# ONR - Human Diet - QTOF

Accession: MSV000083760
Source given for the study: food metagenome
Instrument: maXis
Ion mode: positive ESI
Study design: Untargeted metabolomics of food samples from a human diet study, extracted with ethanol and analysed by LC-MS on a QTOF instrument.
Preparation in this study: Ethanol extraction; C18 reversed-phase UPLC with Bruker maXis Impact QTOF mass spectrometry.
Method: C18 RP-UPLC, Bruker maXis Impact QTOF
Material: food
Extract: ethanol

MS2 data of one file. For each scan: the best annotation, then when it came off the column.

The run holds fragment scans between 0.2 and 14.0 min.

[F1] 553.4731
553.473 → 0.165 C36H61N2O2+ precursor; 536.464 → 0.077; 535.461 → 0.186 C36H59N2O+ (loss of H2O); 377.378 → 0.038 C26H49O+ (loss of C10H12N2O); 178.106 → 0.077;
177.102 → 0.607 C10H13N2O+; 161.079 → 0.126; 160.076 → 1.000 C10H10NO+; 159.092 → 0.872 C10H11N2+; 148.076 → 0.037 C9H10NO+;
142.065 → 0.026 C10H8N+; 132.081 → 0.095 C9H10N+; 132.044 → 0.037 C8H6NO+; 130.065 → 0.072 C9H8N+
What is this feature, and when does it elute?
[M+H]+ of FA 26:1 amide of serotonin, C36H60N2O2; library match, given at the level the spectrum supports. Belongs to N-acyl amide. Elutes at 11.17 min.

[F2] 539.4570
539.459 → 0.177 C35H59N2O2+ precursor; 537.334 → 0.020; 537.254 → 0.021; 523.448 → 0.021; 522.451 → 0.095;
521.446 → 0.170 C35H57N2O+ (loss of H2O); 513.263 → 0.025; 481.274 → 0.029; 463.269 → 0.045; 363.363 → 0.040 C25H47O+ (loss of C10H12N2O);
311.298 → 0.038; 299.306 → 0.044 C18H39N2O+; 283.272 → 0.036; 282.281 → 0.194; 257.268 → 0.021;
256.263 → 0.049 C16H34NO+; 253.014 → 0.021; 250.999 → 0.031; 235.005 → 0.030; 178.105 → 0.079;
177.102 → 0.665 C10H13N2O+; 161.080 → 0.138; 160.076 → 1.000 C10H10NO+; 159.092 → 0.914 C10H11N2+; 148.074 → 0.031;
142.064 → 0.031; 132.081 → 0.075 C9H10N+; 132.043 → 0.020; 130.066 → 0.078
Which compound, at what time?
Likely formula C35H58N2O2 ([M+H]+, ion C35H59N2O2+). Likely class: Indoles and derivatives. Elutes at 10.85 min.

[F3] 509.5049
509.505 → 0.043 C32H65N2O2+ precursor; 507.325 → 0.032; 494.434 → 0.030; 327.334 → 0.039; 326.305 → 0.116 C20H40NO2+ (loss of C12H25N);
311.315 → 0.057; 310.311 → 0.301 C20H40NO+ (loss of C12H25NO); 309.298 → 0.152; 308.295 → 0.620 C20H38NO+; 300.308 → 0.029;
299.305 → 0.152 C18H39N2O+; 283.281 → 0.146; 282.280 → 1.000 C18H36NO+; 281.295 → 0.130 C18H37N2+; 271.274 → 0.122 C16H35N2O+;
256.259 → 0.050; 255.252 → 0.140; 254.248 → 0.975 C16H32NO+; 253.263 → 0.139; 244.226 → 0.033;
243.243 → 0.038; 227.223 → 0.063; 226.217 → 0.398 C14H28NO+; 225.231 → 0.027; 161.106 → 0.045;
145.084 → 0.029; 144.081 → 0.427
Annotation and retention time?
Likely formula C32H64N2O2 ([M+H]+, ion C32H65N2O2+). Likely class: Fatty Acyls. Elutes at 11.18 min.
Chance of each structure for C32H64N2O2 [M+H]+: 0.50 N-[2-(tetradecanoylamino)ethyl]hexadecanamide, CCCCCCCCCCCCCCCC(=O)NCCNC(=O)CCCCCCCCCCCCC; 0.50 something else

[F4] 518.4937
281.267 → 0.045; 280.264 → 0.189 C18H34NO+; 263.257 → 0.241; 262.253 → 1.000 C18H32N+; 256.265 → 0.041;
251.256 → 0.024; 250.253 → 0.065 C17H32N+; 94.066 → 0.041 C6H8N+
Annotation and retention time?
Likely formula C34H65NO3 ([M+H-H2O]+, ion C34H64NO2+). Elutes at 11.02 min.

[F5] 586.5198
325.294 → 0.055; 324.290 → 0.224 C20H38NO2+; 308.287 → 0.024; 307.282 → 0.249; 306.279 → 1.000 C20H36NO+
Identity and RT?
Likely formula C38H67NO3 ([M+H]+, ion C38H68NO3+). Likely class: Fatty Acyls. Elutes at 11.39 min.
Chance of each structure for C38H67NO3 [M+H]+: 0.18 CCCCCC=CCC=CCCCCCCCC(=O)NCCOC(=O)CCCCCCCC=CCC=CCCCCC (in silico); 0.04 CCCCCC=CCC=CCCCCCCCC(=O)N(CCO)C(=O)CCCCCCCC=CCC=CCCCCC; 0.78 something else

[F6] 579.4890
579.487 → 0.210 C38H63N2O2+ precursor; 577.438 → 0.027; 577.330 → 0.053; 576.423 → 0.035; 562.484 → 0.092;
561.477 → 0.205 C38H61N2O+ (loss of H2O); 439.401 → 0.026; 403.391 → 0.032; 323.309 → 0.034; 310.305 → 0.047;
282.280 → 0.061 C18H36NO+; 262.254 → 0.034; 256.230 → 0.117; 195.101 → 0.031; 187.085 → 0.028;
178.102 → 0.072; 177.103 → 0.587 C10H13N2O+; 165.165 → 0.025; 163.151 → 0.027; 161.079 → 0.155;
160.076 → 1.000 C10H10NO+; 159.092 → 0.832 C10H11N2+; 149.133 → 0.040; 148.075 → 0.027; 143.070 → 0.028;
132.080 → 0.095; 132.043 → 0.038; 130.066 → 0.129 C9H8N+; 118.067 → 0.037; 111.118 → 0.033;
109.103 → 0.026; 84.047 → 0.028; 83.086 → 0.025; 67.055 → 0.035
Annotation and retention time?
Likely formula C38H62N2O2 ([M+H]+, ion C38H63N2O2+). Likely class: Indoles and derivatives. Elutes at 11.29 min.

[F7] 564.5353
564.533 → 0.040 C36H70NO3+ precursor; 562.400 → 0.036; 561.398 → 0.042; 548.529 → 0.093; 547.527 → 0.413;
546.524 → 1.000 C36H68NO2+ (loss of H2O); 528.512 → 0.077; 327.338 → 0.032; 311.317 → 0.043; 310.311 → 0.149 C20H40NO+;
309.327 → 0.033; 302.306 → 0.072 C18H40NO2+; 301.291 → 0.027; 300.291 → 0.051 C18H38NO2+; 299.306 → 0.039;
285.298 → 0.146; 284.295 → 0.503 C18H38NO+; 283.283 → 0.070; 282.280 → 0.402 C18H36NO+; 281.292 → 0.034;
280.266 → 0.061; 267.287 → 0.089; 266.283 → 0.321 C18H36N+; 265.274 → 0.059; 264.265 → 0.117;
262.251 → 0.198; 254.278 → 0.051; 185.174 → 0.027; 161.133 → 0.033; 139.111 → 0.031;
135.116 → 0.036; 123.116 → 0.046 C9H15+; 109.101 → 0.110 C8H13+; 95.086 → 0.123 C7H11+; 81.069 → 0.025;
69.071 → 0.029
Annotation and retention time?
Likely formula C36H69NO3 ([M+H]+, ion C36H70NO3+). Likely class: Sphingolipids. Elutes at 11.18 min.

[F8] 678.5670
678.567 → 1.000 C41H76NO6+ precursor; 676.520 → 0.035; 676.457 → 0.016; 675.524 → 0.047; 661.557 → 0.036;
660.550 → 0.022; 637.563 → 0.031; 636.554 → 0.059 C39H74NO5+ (loss of C2H2O); 414.329 → 0.032; 372.316 → 0.018;
340.295 → 0.047; 339.291 → 0.142 C24H37N+•; 338.274 → 0.019; 337.273 → 0.049 C21H37O3+; 322.275 → 0.111 C20H36NO2+;
280.264 → 0.092 C18H34NO+; 265.250 → 0.045; 264.240 → 0.033; 263.238 → 0.085; 245.226 → 0.043 C18H29+;
235.128 → 0.015; 217.101 → 0.020 C17H13+; 184.172 → 0.016; 175.148 → 0.033 C13H19+; 163.149 → 0.023 C12H19+;
154.120 → 0.020; 149.135 → 0.026; 147.117 → 0.018 C11H15+; 142.158 → 0.046; 137.098 → 0.019;
135.118 → 0.025; 121.100 → 0.027; 109.102 → 0.029 C8H13+; 97.104 → 0.017; 95.085 → 0.039 C7H11+;
83.086 → 0.020 C6H11+
Which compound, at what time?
Composition C41H76NO6+; not identified further. Elutes at 11.54 min.

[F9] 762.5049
762.502 → 0.730 C41H74NNaO8P+ precursor; 760.580 → 0.029; 721.465 → 0.038; 720.463 → 0.202; 719.462 → 0.348 C39H69NaO8P+ (loss of C2H5N);
639.500 → 0.025; 623.491 → 0.092; 622.490 → 0.322; 621.485 → 0.653 C39H66NaO4+ (loss of C2H8NO4P); 601.518 → 0.048;
600.506 → 0.199; 599.503 → 0.375; 482.266 → 0.023; 457.232 → 0.041 C21H39NaO7P+; 440.226 → 0.034;
439.222 → 0.111 C21H37NaO6P+; 263.239 → 0.047; 185.075 → 0.023; 184.073 → 0.202; 182.018 → 0.035;
164.009 → 1.000 C2H8NNaO4P+; 145.997 → 0.037; 123.118 → 0.031; 120.966 → 0.382
Which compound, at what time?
Composition C41H74NNaO8P+; not identified further. Likely class: Glycerophospholipids. Elutes at 10.71 min.

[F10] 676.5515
676.550 → 1.000 C41H74NO6+ precursor; 674.497 → 0.018; 673.497 → 0.053; 658.548 → 0.037; 635.550 → 0.038 C39H73NO5+•;
634.543 → 0.064 C39H72NO5+ (loss of C2H2O); 600.514 → 0.016; 599.508 → 0.029; 414.324 → 0.034; 396.312 → 0.023 C23H42NO4+;
372.312 → 0.027 C21H42NO4+; 339.296 → 0.016; 338.277 → 0.044; 337.274 → 0.163 C21H37O3+; 323.283 → 0.016;
322.273 → 0.073 C20H36NO2+; 281.267 → 0.030; 280.263 → 0.094 C18H34NO+; 264.236 → 0.017; 263.236 → 0.143;
245.228 → 0.033; 175.149 → 0.020; 161.133 → 0.040 C12H17+; 153.128 → 0.016 C10H17O+; 147.116 → 0.024;
142.159 → 0.041; 141.129 → 0.015; 137.098 → 0.026; 135.118 → 0.019 C10H15+; 121.101 → 0.025 C9H13+;
113.096 → 0.029 C7H13O+; 109.101 → 0.027 C8H13+; 107.086 → 0.016 C8H11+; 95.087 → 0.049; 93.069 → 0.025 C7H9+;
81.070 → 0.035 C6H9+
Annotation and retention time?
Composition C41H74NO6+; not identified further. Elutes at 11.13 min.

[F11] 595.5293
579.521 → 0.033; 578.520 → 0.122; 577.519 → 0.351 C37H69O4+ (loss of H2O); 341.297 → 0.037; 340.294 → 0.218;
339.290 → 1.000 C21H39O3+; 315.275 → 0.022; 314.277 → 0.205; 313.274 → 0.992 C19H37O3+; 266.259 → 0.028;
265.253 → 0.115 C18H33O+; 257.247 → 0.077 C16H33O2+; 247.243 → 0.054 C18H31+; 240.243 → 0.025; 239.237 → 0.081 C16H31O+;
177.164 → 0.022; 163.147 → 0.033; 149.132 → 0.041 C11H17+; 137.133 → 0.030; 135.117 → 0.071 C10H15+;
123.118 → 0.060; 121.101 → 0.034; 111.117 → 0.041 C8H15+; 109.101 → 0.078 C8H13+; 107.085 → 0.027;
97.101 → 0.043 C7H13+; 95.086 → 0.077 C7H11+; 93.070 → 0.027; 85.101 → 0.023; 83.087 → 0.036;
81.071 → 0.048 C6H9+
Identity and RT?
Best ion formula, uncertain: C37H71O5+. Elutes at 10.96 min.

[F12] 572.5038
572.503 → 0.180 C37H66NO3+ precursor; 383.316 → 0.022; 355.284 → 0.034; 155.089 → 0.043; 154.086 → 0.512 C8H12NO2+;
138.063 → 0.105; 137.060 → 1.000 C8H9O2+; 119.049 → 0.031 C8H7O+
Identity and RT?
FA 29:1 amide of dopamine, C37H65NO3, [M+H]+ (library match). Elutes at 11.24 min.

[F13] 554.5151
554.510 → 0.036 C34H68NO4+ precursor; 552.545 → 0.032; 551.635 → 0.067; 551.397 → 0.024; 538.514 → 0.043;
537.506 → 0.161; 536.503 → 0.319 C34H66NO3+ (loss of H2O); 518.494 → 0.066 C34H64NO2+ (loss of 2 H2O); 317.286 → 0.027; 316.286 → 0.089 C18H38NO3+;
299.277 → 0.061; 298.273 → 0.266 C18H36NO2+; 282.280 → 0.033; 281.265 → 0.057; 280.264 → 0.438 C18H34NO+;
264.239 → 0.025; 263.255 → 0.193; 262.252 → 1.000 C18H32N+; 262.215 → 0.025; 257.269 → 0.025;
256.264 → 0.113 C16H34NO+; 251.258 → 0.027; 250.252 → 0.164 C17H32N+; 245.226 → 0.059 C18H29+; 233.227 → 0.028;
167.071 → 0.023; 158.061 → 0.037; 137.058 → 0.026; 125.085 → 0.039; 124.088 → 0.060;
121.102 → 0.039; 119.085 → 0.041 C9H11+; 97.100 → 0.046 C7H13+; 95.086 → 0.033; 94.065 → 0.035;
81.070 → 0.027
Annotation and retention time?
Composition C34H68NO4+; not identified further. Elutes at 10.67 min.

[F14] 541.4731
541.475 → 0.162 C35H61N2O2+ precursor; 524.469 → 0.071; 523.465 → 0.179; 311.298 → 0.025; 283.282 → 0.036;
256.265 → 0.073; 209.085 → 0.021; 178.107 → 0.040; 177.102 → 0.500 C10H13N2O+; 161.079 → 0.121;
160.076 → 1.000 C10H10NO+; 159.092 → 0.777 C10H11N2+; 148.077 → 0.040 C9H10NO+; 142.063 → 0.033; 132.080 → 0.058 C9H10N+;
130.064 → 0.075 C9H8N+; 121.066 → 0.026 C8H9O+; 109.099 → 0.023
Which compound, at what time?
C35H60N2O2, [M+H]+, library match (level 2). SMILES CCCCCCCCCCCCCCCCCCCCCCCCC(=O)NCCc1c[nH]c2ccc(O)cc12 Chain isomers are possible. Elutes at 11.43 min.

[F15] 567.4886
567.487 → 0.208 C37H63N2O2+ precursor; 564.527 → 0.028; 551.489 → 0.031; 550.484 → 0.103 C37H62N2O+•; 549.478 → 0.191 C37H61N2O+ (loss of H2O);
391.387 → 0.029; 310.309 → 0.039; 282.280 → 0.092; 265.272 → 0.050; 264.269 → 0.179;
237.111 → 0.023; 178.106 → 0.087; 177.102 → 0.643 C10H13N2O+; 161.080 → 0.103; 160.076 → 0.963 C10H10NO+;
159.091 → 1.000 C10H11N2+; 148.076 → 0.057 C9H10NO+; 142.067 → 0.025; 138.092 → 0.034 C8H12NO+; 132.081 → 0.084 C9H10N+;
132.045 → 0.044 C8H6NO+; 130.065 → 0.058 C9H8N+; 123.042 → 0.021; 121.065 → 0.116 C8H9O+; 109.101 → 0.029 C8H13+
Annotation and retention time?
Level 3: related to the [M+H]+ ion of a known compound, CCCCCCCCCCCCCCCCCCCCCCCCC(=O)NCCc1c[nH]c2ccc(O)cc12, with +C2H2 (+26.0157 Da). That gives C37H62N2O2 ([M+H]+). Most simply C2H2 more (two carbons and a double bond), position undetermined. Elutes at 11.41 min.

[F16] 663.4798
663.481 → 1.000; 661.535 → 0.020; 661.478 → 0.012; 660.524 → 0.023; 607.392 → 0.022;
552.336 → 0.018; 551.324 → 0.028; 521.380 → 0.016 C29H54NaO6+ (loss of C8H14O2); 520.372 → 0.072; 519.367 → 0.237 C29H52NaO6+ (loss of C8H16O2);
496.269 → 0.008; 495.264 → 0.029; 492.337 → 0.026; 491.333 → 0.081 C27H48NaO6+ (loss of C10H20O2); 439.209 → 0.018;
377.265 → 0.017 C21H38NaO4+; 375.253 → 0.031; 355.287 → 0.057; 354.272 → 0.009; 353.267 → 0.025 C19H38NaO4+;
349.233 → 0.013; 347.222 → 0.013 C21H31O4+; 338.238 → 0.034; 337.235 → 0.174 C18H34NaO4+; 328.258 → 0.013;
327.253 → 0.057 C19H35O4+; 325.237 → 0.042 C19H33O4+; 310.207 → 0.025; 309.204 → 0.176 C16H30NaO4+; 201.149 → 0.008;
165.089 → 0.007; 155.143 → 0.020 C10H19O+; 135.117 → 0.008; 127.112 → 0.043 C8H15O+; 123.040 → 0.010;
97.100 → 0.009
Identity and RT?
Likely formula C37H68O8 ([M+Na]+, ion C37H68NaO8+). Elutes at 11.34 min.

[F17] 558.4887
558.486 → 0.097 C36H64NO3+ precursor; 280.265 → 0.058; 262.253 → 0.328; 155.089 → 0.047; 154.086 → 0.367 C8H12NO2+;
138.063 → 0.093; 137.060 → 1.000 C8H9O2+; 119.050 → 0.031 C8H7O+; 91.055 → 0.025 C7H7+
Which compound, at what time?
FA 28:1 amide of dopamine, C36H63NO3, [M+H]+ (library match). Compound class: N-acyl amide. Elutes at 11.06 min.
